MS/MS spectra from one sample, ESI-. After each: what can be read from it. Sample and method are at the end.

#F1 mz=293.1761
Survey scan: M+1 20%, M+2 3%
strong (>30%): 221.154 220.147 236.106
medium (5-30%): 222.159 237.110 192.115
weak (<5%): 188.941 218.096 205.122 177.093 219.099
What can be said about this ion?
Ion formula C17H25O4-; adduct and structure open. Observed at 5.5 min.
Peak formulas, by exact mass: 220.147 = C14H20O2-• | 221.154 = C14H21O2- (loss of C3H4O2) | 236.106 = C13H16O4-•

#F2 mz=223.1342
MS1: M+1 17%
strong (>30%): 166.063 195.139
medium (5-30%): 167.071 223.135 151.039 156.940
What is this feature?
Likely formula C13H20O3 ([M-H]-, ion C13H19O3-). Observed at 6.5 min.
Peak formulas, by exact mass: 166.063 = C9H10O3-• | 167.071 = C9H11O3- (loss of C4H8) | 195.139 = C12H19O2- (loss of CO) | 223.135 = precursor

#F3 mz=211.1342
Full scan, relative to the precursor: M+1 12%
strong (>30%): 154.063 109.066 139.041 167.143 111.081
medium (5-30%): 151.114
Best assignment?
Ion formula C12H19O3-; adduct and structure open. Observed at 6.8 min.
Peak formulas, by exact mass: 109.066 = C7H9O- (loss of C5H10O2) | 111.081 = C7H11O- (loss of C5H8O2) | 151.114 = C10H15O- (loss of C2H4O2) | 154.063 = C8H10O3-•

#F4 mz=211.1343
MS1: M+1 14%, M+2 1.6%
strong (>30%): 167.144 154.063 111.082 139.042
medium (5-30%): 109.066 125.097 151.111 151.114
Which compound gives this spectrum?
Ion formula C12H19O3-; adduct and structure open. Observed at 6.8 min.
Peak formulas, by exact mass: 109.066 = C7H9O- (loss of C5H10O2) | 111.082 = C7H11O- (loss of C5H8O2) | 125.097 = C8H13O- (loss of C4H6O2) | 154.063 = C8H10O3-• | 167.144 = C11H19O- (loss of CO2)

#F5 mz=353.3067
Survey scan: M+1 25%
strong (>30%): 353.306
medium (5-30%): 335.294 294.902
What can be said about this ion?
Ion formula C22H41O3-; adduct and structure open. Observed at 8.6 min.
Peak formulas, by exact mass: 335.294 = C22H39O2- (loss of H2O) | 353.306 = precursor

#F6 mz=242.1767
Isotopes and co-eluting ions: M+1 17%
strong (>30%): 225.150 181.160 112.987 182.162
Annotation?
Likely formula C13H25NO3 ([M-H]-, ion C13H24NO3-). Observed at 9.7 min.
Ranked candidates for C13H25NO3 [M-H]-: 18% 13-amino-13-oxotridecanoic acid, NC(=O)CCCCCCCCCCCC(=O)O (in silico) | 82% other
Peak formulas, by exact mass: 181.160 = C12H21O- (loss of CH3NO2) | 225.150 = C13H21O3- (loss of NH3)

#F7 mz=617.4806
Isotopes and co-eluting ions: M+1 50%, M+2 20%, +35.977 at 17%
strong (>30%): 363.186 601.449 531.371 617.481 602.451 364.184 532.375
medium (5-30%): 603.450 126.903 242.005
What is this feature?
Unassigned. Observed at 10.4 min.

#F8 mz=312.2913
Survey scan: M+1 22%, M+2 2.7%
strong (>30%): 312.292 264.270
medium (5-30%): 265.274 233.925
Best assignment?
Ion formula C19H38NO2-; adduct and structure open. Observed at 11.0 min.
Peak formulas, by exact mass: 264.270 = C18H34N- (loss of CH4O2) | 312.292 = precursor

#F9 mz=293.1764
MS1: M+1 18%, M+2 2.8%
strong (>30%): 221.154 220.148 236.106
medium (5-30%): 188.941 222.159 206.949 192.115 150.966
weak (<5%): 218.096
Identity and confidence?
Ion formula C17H25O4-; adduct and structure open. Observed at 13.8 min.
Peak formulas, by exact mass: 220.148 = C14H20O2-• | 221.154 = C14H21O2- (loss of C3H4O2) | 236.106 = C13H16O4-•

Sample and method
Source: Asparagopsis taxiformis
Mass spectrometer: Bruker timsTOF
Sample metadata: material: gametophyte thalli; sampling year: 2021; time: Winter; temp: 20; sample source: sample; fractiontype: D'
Project: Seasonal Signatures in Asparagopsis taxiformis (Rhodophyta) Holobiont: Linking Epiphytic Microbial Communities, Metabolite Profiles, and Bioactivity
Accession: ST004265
